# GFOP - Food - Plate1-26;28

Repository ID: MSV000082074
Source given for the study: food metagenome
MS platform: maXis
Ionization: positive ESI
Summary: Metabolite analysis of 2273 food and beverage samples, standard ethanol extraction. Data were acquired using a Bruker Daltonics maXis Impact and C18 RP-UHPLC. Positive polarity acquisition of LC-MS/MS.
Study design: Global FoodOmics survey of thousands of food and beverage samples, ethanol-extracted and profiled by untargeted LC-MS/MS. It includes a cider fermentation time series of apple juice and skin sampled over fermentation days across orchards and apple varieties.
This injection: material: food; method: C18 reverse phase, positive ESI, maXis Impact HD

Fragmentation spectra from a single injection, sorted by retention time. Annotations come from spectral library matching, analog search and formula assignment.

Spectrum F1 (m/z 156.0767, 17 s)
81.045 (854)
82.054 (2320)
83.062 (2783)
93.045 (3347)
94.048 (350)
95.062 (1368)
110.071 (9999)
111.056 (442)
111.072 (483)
histidine, C6H9N3O2, [M+H]+, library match (level 2). SMILES NC(Cc1cnc[nH]1)C(=O)O. Class: Organic acids and derivatives > Carboxylic acids and derivatives.
Assigned peaks: 81.045: C4H5N2+ (piece *Cc1cnc[nH]1); 93.045: C5H5N2+ (loss of CH5NO2); 110.071: C5H8N3+ histidine immonium; 111.056: C5H7N2O+ (loss of CH3NO)

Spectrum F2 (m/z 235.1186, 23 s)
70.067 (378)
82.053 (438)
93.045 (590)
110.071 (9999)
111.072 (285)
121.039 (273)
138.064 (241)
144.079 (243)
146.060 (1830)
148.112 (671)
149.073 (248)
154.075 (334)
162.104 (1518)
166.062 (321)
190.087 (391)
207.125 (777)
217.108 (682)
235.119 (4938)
Ion formula C11H15N4O2+; adduct and structure open. Likely class: Carboxylic acids and derivatives. Estimated probability 1.00.
Assigned peaks: 93.045: C5H5N2+; 110.071: C5H8N3+; 146.060: C9H8NO+ (loss of C2H7N3O); 148.112: C10H14N+ (loss of CHN3O2); 207.125: C10H15N4O+ (loss of CO); 217.108: C11H13N4O+ (loss of H2O); 235.119: precursor

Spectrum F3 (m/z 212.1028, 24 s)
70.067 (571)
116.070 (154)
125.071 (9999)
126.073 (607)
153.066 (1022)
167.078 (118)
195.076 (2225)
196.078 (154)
Likely formula C9H13N3O3 ([M+H]+, ion C9H14N3O3+). Likely class: Carboxylic acids and derivatives. Estimated probability 0.95.
Assigned peaks: 125.071: C6H9N2O+ (loss of C3H5NO2); 153.066: C7H9N2O2+ (loss of C2H5NO); 195.076: C9H11N2O3+ (loss of NH3)
Possible structures for C9H13N3O3 [M+H]+ (probability): 0.12 NC(=O)CC1NC(=O)C2CCCN2C1=O (in silico); 0.88 not listed

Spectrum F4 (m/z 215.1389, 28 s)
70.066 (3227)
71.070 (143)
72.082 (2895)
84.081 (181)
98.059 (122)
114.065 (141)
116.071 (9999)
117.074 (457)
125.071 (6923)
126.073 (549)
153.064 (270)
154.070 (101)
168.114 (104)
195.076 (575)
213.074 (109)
Likely formula C10H18N2O3 ([M+H]+, ion C10H19N2O3+). Likely class: Carboxylic acids and derivatives. Estimated probability 1.00.
Assigned peaks: 116.071: C5H10NO2+ (loss of C5H9NO); 125.071: C6H9N2O+ (loss of C4H10O2)

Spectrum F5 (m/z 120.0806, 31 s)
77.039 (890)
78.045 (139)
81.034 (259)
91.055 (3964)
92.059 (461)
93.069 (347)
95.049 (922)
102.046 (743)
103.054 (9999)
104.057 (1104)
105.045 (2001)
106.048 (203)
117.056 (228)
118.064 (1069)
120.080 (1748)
Ion formula C8H10N+; adduct and structure open. May be an in-source fragment. Estimated probability 1.00.
Assigned peaks: 77.039: C6H5+ (loss of C2H5N); 91.055: C7H7+ (loss of CH3N); 103.054: C8H7+ (loss of NH3); 120.080: precursor

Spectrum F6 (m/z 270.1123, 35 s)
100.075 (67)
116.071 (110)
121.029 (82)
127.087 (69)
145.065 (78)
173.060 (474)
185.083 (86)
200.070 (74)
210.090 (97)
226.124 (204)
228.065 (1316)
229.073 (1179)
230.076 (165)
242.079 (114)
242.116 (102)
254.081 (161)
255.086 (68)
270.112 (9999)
Ion formula C16H16NO3+; adduct and structure open. Estimated probability 0.99.
Assigned peaks: 100.075: C5H10NO+; 116.071: C5H10NO2+; 121.029: C7H5O2+; 145.065: C10H9O+; 173.060: C11H9O2+ (loss of C5H7NO); 200.070: C12H10NO2+ (loss of C4H6O); 210.090: C14H12NO+ (loss of C2H4O2); 228.065: C13H10NO3+ (loss of C3H6); 229.073: C13H11NO3+•; 254.081: C15H12NO3+ (loss of CH4); 270.112: precursor

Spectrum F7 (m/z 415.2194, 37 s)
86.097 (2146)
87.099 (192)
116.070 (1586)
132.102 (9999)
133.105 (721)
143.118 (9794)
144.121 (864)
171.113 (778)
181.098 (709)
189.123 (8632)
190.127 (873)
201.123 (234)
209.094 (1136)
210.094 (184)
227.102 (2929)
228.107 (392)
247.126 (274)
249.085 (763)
Likely formula C18H30N4O7 ([M+H]+, ion C18H31N4O7+). Likely class: Polypeptides. Estimated probability 0.97.
Assigned peaks: 86.097: C5H12N+; 116.070: C5H10NO2+; 132.102: C6H14NO2+; 143.118: C7H15N2O+; 171.113: C8H15N2O2+; 181.098: C9H13N2O2+; 189.123: C8H17N2O3+; 227.102: C10H15N2O4+

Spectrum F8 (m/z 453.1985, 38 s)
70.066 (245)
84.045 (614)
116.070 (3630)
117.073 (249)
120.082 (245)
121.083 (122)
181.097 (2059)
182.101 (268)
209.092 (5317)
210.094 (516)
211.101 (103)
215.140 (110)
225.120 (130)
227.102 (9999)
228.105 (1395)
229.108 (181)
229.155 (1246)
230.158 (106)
Ion formula C20H29N4O8+; adduct and structure open. Estimated probability 0.93.
Assigned peaks: 84.045: C4H6NO+; 116.070: C5H10NO2+; 181.097: C9H13N2O2+; 209.092: C10H13N2O3+; 227.102: C10H15N2O4+; 229.155: C11H21N2O3+

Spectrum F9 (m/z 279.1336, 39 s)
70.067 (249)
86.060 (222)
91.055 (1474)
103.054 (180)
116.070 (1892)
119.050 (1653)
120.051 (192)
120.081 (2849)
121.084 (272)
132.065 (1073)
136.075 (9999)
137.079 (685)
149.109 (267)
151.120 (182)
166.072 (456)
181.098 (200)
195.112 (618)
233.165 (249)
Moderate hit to tyrosyl-proline, NC(Cc1ccc(O)cc1)C(=O)N1CCCC1C(=O)O; C14H18N2O4 as [M+H]+. The formula is firmer than the structure. Compound class: Carboxylic acids and derivatives.
Assigned peaks: 91.055: C7H7+; 116.070: C5H10NO2+; 119.050: C8H7O+; 120.081: C8H10N+; 132.065: C5H10NO3+; 136.075: C8H10NO+

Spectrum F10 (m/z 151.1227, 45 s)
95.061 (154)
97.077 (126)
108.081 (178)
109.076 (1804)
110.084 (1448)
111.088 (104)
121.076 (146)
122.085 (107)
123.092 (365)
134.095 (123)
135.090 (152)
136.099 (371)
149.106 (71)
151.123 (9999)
Ion formula C9H15N2+; adduct and structure open. Estimated probability 0.99.
Assigned peaks: 95.061: C5H7N2+ (loss of C4H8); 97.077: C5H9N2+ (loss of C4H6); 108.081: C7H10N+ (loss of C2H5N); 109.076: C6H9N2+ (loss of C3H6); 121.076: C7H9N2+ (loss of C2H6); 123.092: C7H11N2+ (loss of C2H4); 136.099: C8H12N2+•; 151.123: precursor

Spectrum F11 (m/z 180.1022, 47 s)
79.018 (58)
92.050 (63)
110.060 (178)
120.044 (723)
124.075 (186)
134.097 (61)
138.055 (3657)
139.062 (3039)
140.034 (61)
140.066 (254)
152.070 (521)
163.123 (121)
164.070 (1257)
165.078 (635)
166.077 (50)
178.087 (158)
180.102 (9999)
Likely formula C10H13NO2 ([M+H]+, ion C10H14NO2+). Estimated probability 0.90.
Assigned peaks: 110.060: C6H8NO+ (loss of C4H6O); 120.044: C7H6NO+ (loss of C3H8O); 124.075: C7H10NO+ (loss of C3H4O); 138.055: C7H8NO2+ (loss of C3H6); 139.062: C7H9NO2+•; 152.070: C8H10NO2+ (loss of C2H4); 164.070: C9H10NO2+ (loss of CH4); 165.078: C9H11NO2+•; 180.102: precursor

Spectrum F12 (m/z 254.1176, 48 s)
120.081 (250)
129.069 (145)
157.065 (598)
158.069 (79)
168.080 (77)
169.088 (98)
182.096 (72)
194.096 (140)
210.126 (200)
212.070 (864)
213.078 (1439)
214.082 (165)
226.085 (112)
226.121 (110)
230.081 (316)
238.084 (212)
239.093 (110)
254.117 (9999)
Ion formula C16H16NO2+; adduct and structure open. Estimated probability 1.00.
Assigned peaks: 120.081: C8H10N+; 129.069: C10H9+; 157.065: C11H9O+ (loss of C5H7NO); 168.080: C12H10N+ (loss of C4H6O2); 182.096: C13H12N+ (loss of C3H4O2); 194.096: C14H12N+ (loss of C2H4O2); 212.070: C13H10NO2+ (loss of C3H6); 213.078: C13H11NO2+•; 254.117: precursor

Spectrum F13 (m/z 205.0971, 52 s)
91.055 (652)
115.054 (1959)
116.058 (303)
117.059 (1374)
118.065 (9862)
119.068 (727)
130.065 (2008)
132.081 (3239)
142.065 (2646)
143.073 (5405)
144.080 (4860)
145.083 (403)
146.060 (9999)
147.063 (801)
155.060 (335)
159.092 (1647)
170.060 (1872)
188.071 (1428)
[M+H]+ of Tryptophan (C11H12N2O2); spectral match. NC(Cc1c[nH]c2ccccc12)C(=O)O. Compound class: Indoles and derivatives.
Assigned peaks: 91.055: C7H7+; 115.054: C9H7+ (loss of C2H6N2O2); 118.065: C8H8N+ (piece *c1c[nH]c2ccccc12); 130.065: C9H8N+ indolylmethyl (quinolinium); 132.081: C9H10N+ (piece *Cc1c[nH]c2ccccc12); 142.065: C10H8N+ (loss of CH5NO2); 143.073: C10H9N+•; 144.080: C10H10N+ (loss of CH3NO2); 146.060: C9H8NO+ (loss of C2H5NO); 159.092: C10H11N2+ tryptophan immonium; 170.060: C11H8NO+ (loss of H2O + NH3); 188.071: C11H10NO2+ (loss of NH3)

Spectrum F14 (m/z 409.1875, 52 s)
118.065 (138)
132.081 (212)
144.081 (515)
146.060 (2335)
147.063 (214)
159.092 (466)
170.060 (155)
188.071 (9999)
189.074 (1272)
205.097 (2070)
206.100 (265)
Ion formula C22H25N4O4+; adduct and structure open. Likely class: Indoles and derivatives. Estimated probability 0.99.
Assigned peaks: 144.081: C10H10N+; 146.060: C9H8NO+; 159.092: C10H11N2+; 188.071: C11H10NO2+; 205.097: C11H13N2O2+
Possible structures for C11H12N2O2 [2M+H]+ (probability): 0.30 Tryptophan, NC(Cc1c[nH]c2ccccc12)C(=O)O; 0.70 not listed

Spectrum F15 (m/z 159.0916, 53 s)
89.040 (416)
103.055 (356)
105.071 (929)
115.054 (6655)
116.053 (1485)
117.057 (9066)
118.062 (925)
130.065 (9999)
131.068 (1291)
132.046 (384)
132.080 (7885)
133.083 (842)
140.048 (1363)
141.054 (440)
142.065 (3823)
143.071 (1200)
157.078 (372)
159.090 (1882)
Likely formula C10H10N2 ([M+H]+, ion C10H11N2+). Likely class: Indoles and derivatives. Estimated probability 0.94.
Assigned peaks: 105.071: C8H9+ (loss of C2H2N2); 115.054: C9H7+ (loss of CH4N2); 117.057: C8H7N+•; 130.065: C9H8N+ (loss of CH3N); 132.080: C9H10N+ (loss of HCN); 142.065: C10H8N+ (loss of NH3); 159.090: precursor
Possible structures for C10H10N2 [M+H]+ (probability): 0.39 1,2,3,4-tetrahydropyrrolo[2,3-b]indole, c1ccc2c3c([nH]c2c1)NCC3; 0.10 3-(aziridin-2-yl)-1H-indole, c1ccc2c(C3CN3)c[nH]c2c1; 0.06 2-(1H-indol-3-yl)ethanimine, N=CCc1c[nH]c2ccccc12; 0.45 not listed

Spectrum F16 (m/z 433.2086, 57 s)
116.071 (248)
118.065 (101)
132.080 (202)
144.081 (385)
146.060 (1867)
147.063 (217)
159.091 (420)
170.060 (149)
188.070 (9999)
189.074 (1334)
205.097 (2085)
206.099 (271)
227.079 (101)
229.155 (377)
Likely formula C21H28N4O6 ([M+H]+, ion C21H29N4O6+). Estimated probability 0.98.
Assigned peaks: 146.060: C9H8NO+; 159.091: C10H11N2+; 188.070: C11H10NO2+; 205.097: C11H13N2O2+

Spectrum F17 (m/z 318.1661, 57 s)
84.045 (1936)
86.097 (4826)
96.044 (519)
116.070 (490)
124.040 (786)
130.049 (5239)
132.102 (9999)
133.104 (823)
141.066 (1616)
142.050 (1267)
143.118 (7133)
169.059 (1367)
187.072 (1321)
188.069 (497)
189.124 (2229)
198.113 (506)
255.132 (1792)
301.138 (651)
Likely formula C13H23N3O6 ([M+H]+, ion C13H24N3O6+). Estimated probability 0.93.
Assigned peaks: 84.045: C4H6NO+; 96.044: C5H6NO+; 116.070: C5H10NO2+; 124.040: C6H6NO2+; 130.049: C5H8NO3+; 132.102: C6H14NO2+; 141.066: C6H9N2O2+; 142.050: C6H8NO3+; 143.118: C7H15N2O+; 187.072: C7H11N2O4+; 189.124: C8H17N2O3+; 198.113: C10H16NO3+; 301.138: C13H21N2O6+ (loss of NH3)

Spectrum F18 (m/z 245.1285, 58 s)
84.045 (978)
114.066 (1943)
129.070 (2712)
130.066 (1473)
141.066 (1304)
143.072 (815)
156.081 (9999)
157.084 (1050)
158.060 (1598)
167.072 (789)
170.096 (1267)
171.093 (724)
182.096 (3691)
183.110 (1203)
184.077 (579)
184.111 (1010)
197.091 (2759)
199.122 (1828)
Ion formula C14H17N2O2+; adduct and structure open. Estimated probability 0.99.
Assigned peaks: 84.045: C4H6NO+; 129.070: C10H9+; 141.066: C6H9N2O2+; 156.081: C11H10N+ (loss of C3H7NO2); 158.060: C10H8NO+ (loss of C4H9NO); 170.096: C12H12N+ (loss of C2H5NO2); 182.096: C13H12N+ (loss of CH5NO2); 184.077: C12H10NO+ (loss of C2H7NO); 199.122: C13H15N2+ (loss of CH2O2)

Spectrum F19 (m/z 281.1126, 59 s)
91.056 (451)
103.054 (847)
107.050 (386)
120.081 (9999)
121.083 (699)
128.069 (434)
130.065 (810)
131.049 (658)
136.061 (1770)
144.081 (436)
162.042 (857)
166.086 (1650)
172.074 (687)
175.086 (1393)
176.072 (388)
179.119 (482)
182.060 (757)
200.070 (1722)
C13H16N2O5, [M+H]+: Asp-Phe or an isomer (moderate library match). NC(CC(=O)O)C(O)=NC(Cc1ccccc1)C(=O)O. Compound class: Organic acids and derivatives > Carboxylic acids and derivatives.
Assigned peaks: 103.054: C8H7+; 107.050: C7H7O+; 120.081: C8H10N+; 130.065: C9H8N+; 131.049: C9H7O+; 144.081: C10H10N+; 166.086: C9H12NO2+; 175.086: C10H11N2O+; 182.060: C12H8NO+ (loss of CH9NO4); 200.070: C12H10NO2+ (loss of CH7NO3)

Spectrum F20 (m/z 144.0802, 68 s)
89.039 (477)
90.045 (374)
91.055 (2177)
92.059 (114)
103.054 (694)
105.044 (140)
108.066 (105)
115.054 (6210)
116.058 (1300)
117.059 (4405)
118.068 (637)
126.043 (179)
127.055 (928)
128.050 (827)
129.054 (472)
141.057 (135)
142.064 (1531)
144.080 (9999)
Ion formula C10H10N+; adduct and structure open. Likely class: Indoles and derivatives. Estimated probability 1.00.
Assigned peaks: 89.039: C7H5+ (loss of C3H5N); 91.055: C7H7+ (loss of C3H3N); 103.054: C8H7+ (loss of C2H3N); 115.054: C9H7+ (loss of CH3N); 127.055: C10H7+ (loss of NH3); 128.050: C9H6N+ (loss of CH4); 144.080: precursor

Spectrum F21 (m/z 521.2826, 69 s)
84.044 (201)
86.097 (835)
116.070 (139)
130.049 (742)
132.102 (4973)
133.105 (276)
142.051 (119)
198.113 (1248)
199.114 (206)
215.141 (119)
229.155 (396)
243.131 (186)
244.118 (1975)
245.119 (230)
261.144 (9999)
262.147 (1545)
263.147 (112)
Ion formula C22H41N4O10+; adduct and structure open. Likely class: Carboxylic acids and derivatives. Estimated probability 0.99.
Assigned peaks: 86.097: C5H12N+; 130.049: C5H8NO3+; 132.102: C6H14NO2+; 198.113: C10H16NO3+; 244.118: C11H18NO5+; 261.144: C11H21N2O5+

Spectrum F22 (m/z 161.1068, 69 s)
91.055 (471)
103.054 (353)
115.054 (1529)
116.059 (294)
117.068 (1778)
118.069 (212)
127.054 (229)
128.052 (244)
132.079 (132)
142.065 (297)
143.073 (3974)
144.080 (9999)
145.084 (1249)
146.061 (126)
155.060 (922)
Likely formula C10H12N2 ([M+H]+, ion C10H13N2+). Likely class: Indoles and derivatives. Estimated probability 1.00.
Assigned peaks: 91.055: C7H7+ (loss of C3H6N2); 115.054: C9H7+ (loss of CH6N2); 143.073: C10H9N+•; 144.080: C10H10N+ (loss of NH3)
Possible structures for C10H12N2 [M+H]+ (probability): 0.42 Tryptamine, NCCc1c[nH]c2ccccc12; 0.58 not listed

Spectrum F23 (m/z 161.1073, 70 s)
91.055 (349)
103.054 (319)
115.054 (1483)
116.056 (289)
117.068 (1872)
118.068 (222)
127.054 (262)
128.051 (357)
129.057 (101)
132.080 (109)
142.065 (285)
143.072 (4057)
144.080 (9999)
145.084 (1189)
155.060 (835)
Likely formula C10H12N2 ([M+H]+, ion C10H13N2+). Likely class: Indoles and derivatives. Estimated probability 1.00.
Assigned peaks: 115.054: C9H7+ (loss of CH6N2); 143.072: C10H9N+•; 144.080: C10H10N+ (loss of NH3)
Possible structures for C10H12N2 [M+H]+ (probability): 0.42 Tryptamine, NCCc1c[nH]c2ccccc12; 0.58 not listed

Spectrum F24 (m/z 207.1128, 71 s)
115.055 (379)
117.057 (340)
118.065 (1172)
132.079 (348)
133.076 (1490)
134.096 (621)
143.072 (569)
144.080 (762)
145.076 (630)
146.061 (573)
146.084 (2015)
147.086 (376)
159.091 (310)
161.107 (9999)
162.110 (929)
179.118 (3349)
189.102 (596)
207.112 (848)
Ion formula C11H15N2O2+; adduct and structure open. Estimated probability 0.93.
Assigned peaks: 118.065: C8H8N+ (loss of C3H7NO2); 133.076: C8H9N2+ (loss of C3H6O2); 134.096: C9H12N+ (loss of C2H3NO2); 144.080: C10H10N+ (loss of CH5NO2); 145.076: C9H9N2+ (loss of C2H6O2); 146.061: C9H8NO+ (loss of C2H7NO); 146.084: C9H10N2+•; 161.107: C10H13N2+ (loss of CH2O2); 179.118: C10H15N2O+ (loss of CO); 189.102: C11H13N2O+ (loss of H2O); 207.112: precursor

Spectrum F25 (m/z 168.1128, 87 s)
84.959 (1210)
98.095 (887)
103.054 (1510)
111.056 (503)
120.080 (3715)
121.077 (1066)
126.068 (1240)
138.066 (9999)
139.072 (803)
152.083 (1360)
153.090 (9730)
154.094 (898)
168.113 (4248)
Likely formula C8H13N3O ([M+H]+, ion C8H14N3O+). Estimated probability 0.98.
Assigned peaks: 121.077: C7H9N2+ (loss of CH5NO); 138.066: C6H8N3O+ (loss of C2H6); 152.083: C7H10N3O+ (loss of CH4); 153.090: C7H11N3O+•; 168.113: precursor

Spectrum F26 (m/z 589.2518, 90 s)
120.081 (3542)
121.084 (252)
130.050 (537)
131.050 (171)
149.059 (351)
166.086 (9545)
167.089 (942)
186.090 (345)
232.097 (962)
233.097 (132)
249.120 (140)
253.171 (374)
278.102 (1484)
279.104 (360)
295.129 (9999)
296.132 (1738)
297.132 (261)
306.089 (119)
Ion formula C28H37N4O10+; adduct and structure open. Likely class: Carboxylic acids and derivatives. Estimated probability 1.00.
Assigned peaks: 120.081: C8H10N+; 130.050: C5H8NO3+; 166.086: C9H12NO2+; 232.097: C13H14NO3+; 278.102: C14H16NO5+; 295.129: C14H19N2O5+

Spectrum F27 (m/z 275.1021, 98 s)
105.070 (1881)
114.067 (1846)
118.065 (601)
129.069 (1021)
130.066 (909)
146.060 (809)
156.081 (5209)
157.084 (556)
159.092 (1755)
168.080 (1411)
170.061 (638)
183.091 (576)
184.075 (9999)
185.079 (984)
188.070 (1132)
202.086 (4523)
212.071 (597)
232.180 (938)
Best formula C14H14N2O4 as [M+H]+; not identified further.
Assigned peaks: 105.070: C8H9+; 118.065: C8H8N+; 130.066: C9H8N+; 146.060: C9H8NO+; 156.081: C11H10N+; 159.092: C10H11N2+; 168.080: C12H10N+; 170.061: C11H8NO+; 183.091: C12H11N2+ (loss of C2H4O4); 184.075: C12H10NO+ (loss of C2H5NO3); 188.070: C11H10NO2+ (loss of C3H5NO2); 202.086: C12H12NO2+ (loss of C2H3NO2); 212.071: C13H10NO2+ (loss of CH5NO2)

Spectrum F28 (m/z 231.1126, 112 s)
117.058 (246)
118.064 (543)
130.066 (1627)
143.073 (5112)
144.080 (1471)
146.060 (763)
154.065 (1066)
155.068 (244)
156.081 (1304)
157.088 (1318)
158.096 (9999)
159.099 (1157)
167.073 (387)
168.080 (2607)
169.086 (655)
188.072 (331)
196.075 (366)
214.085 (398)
Level 2: Tetrahydroharman-3-carboxylic acid | C13H14N2O2 | [M+H]+ | CC1NC(C(=O)O)Cc2c1[nH]c1ccccc21 Isomers are not excluded. (Alkaloids and derivatives > Harmala alkaloids).
Assigned peaks: 118.064: C8H8N+; 130.066: C9H8N+ indolylmethyl (quinolinium); 143.073: C10H9N+•; 146.060: C9H8NO+ (loss of C4H7NO); 154.065: C11H8N+ (loss of C2H7NO2); 156.081: C11H10N+ (loss of C2H5NO2); 157.088: C11H11N+•; 158.096: C11H12N+ (loss of C2H3NO2); 168.080: C12H10N+ (loss of CH5NO2); 188.072: C11H10NO2+ (loss of C2H5N); 196.075: C13H10NO+ (loss of H2O + NH3); 214.085: C13H12NO2+ (loss of NH3)

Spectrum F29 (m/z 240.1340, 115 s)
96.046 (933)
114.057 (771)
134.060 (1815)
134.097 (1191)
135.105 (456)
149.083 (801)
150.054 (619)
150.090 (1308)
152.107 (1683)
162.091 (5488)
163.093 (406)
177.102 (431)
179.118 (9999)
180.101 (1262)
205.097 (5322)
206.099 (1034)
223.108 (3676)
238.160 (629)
Ion formula C11H18N3O3+; adduct and structure open. Estimated probability 0.96.
Assigned peaks: 134.060: C8H8NO+; 134.097: C9H12N+; 150.054: C8H8NO2+ (loss of C3H10N2O); 152.107: C9H14NO+ (loss of C2H4N2O2); 162.091: C10H12NO+ (loss of CH6N2O2); 177.102: C10H13N2O+ (loss of CH5NO2); 179.118: C10H15N2O+ (loss of CH3NO2); 180.101: C10H14NO2+ (loss of CH4N2O); 205.097: C11H13N2O2+ (loss of H2O + NH3); 223.108: C11H15N2O3+ (loss of NH3)
